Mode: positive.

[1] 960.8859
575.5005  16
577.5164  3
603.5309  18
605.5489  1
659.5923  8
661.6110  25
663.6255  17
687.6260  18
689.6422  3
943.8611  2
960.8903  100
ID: Best ion formula, uncertain: C61H118NO6+. RT = 683 s

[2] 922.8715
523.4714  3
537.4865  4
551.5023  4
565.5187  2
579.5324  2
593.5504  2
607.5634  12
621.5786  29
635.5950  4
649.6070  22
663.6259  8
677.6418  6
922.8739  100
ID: Composition C58H116NO6+; not identified further. Class: Glycerolipids. RT = 685 s

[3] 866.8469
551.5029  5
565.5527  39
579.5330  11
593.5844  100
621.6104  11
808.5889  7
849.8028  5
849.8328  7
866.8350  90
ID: Best ion formula, uncertain: C55H112NO5+. RT = 692 s

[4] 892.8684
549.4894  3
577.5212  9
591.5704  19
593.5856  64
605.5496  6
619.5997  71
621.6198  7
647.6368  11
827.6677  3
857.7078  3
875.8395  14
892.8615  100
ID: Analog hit: TG O-58:2 | [M+NH4]+ | delta -54.0470 | -C4H6. So [M+NH4]+ of C57H110O5. Treat the relationship as a lead only. RT = 692 s

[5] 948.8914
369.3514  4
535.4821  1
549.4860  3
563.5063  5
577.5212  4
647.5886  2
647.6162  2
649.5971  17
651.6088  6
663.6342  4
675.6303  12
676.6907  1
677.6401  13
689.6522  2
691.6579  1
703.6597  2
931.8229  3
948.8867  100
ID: Precursor ion composition C60H118NO6+; no structure assigned. RT = 693 s

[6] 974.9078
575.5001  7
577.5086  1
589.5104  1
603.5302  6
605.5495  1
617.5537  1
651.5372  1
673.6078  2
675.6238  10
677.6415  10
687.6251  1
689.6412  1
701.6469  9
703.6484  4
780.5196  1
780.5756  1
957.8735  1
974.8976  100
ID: Composition C62H120NO6+; not identified further. Class: Glycerolipids. RT = 693 s

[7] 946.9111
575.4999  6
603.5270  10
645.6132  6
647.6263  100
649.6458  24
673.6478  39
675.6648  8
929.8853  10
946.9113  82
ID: Composition C61H120NO5+; not identified further. Class: Glycerolipids. RT = 713 s

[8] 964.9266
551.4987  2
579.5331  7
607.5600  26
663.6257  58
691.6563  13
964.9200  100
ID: Composition C61H122NO6+; not identified further. Class: Glycerolipids. RT = 715 s

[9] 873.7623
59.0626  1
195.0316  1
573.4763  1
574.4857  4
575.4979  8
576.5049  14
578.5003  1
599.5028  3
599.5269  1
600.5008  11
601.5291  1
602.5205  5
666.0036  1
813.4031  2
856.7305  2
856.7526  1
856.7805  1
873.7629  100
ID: Formula only (level 4): C54H97NO6, [M+NH4]+. RT = 906 s

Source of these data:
Organism or sample type: Homo sapiens
This injection: method: positive mode QTOF; clinical group: healthy control; material: fasted plasma
Data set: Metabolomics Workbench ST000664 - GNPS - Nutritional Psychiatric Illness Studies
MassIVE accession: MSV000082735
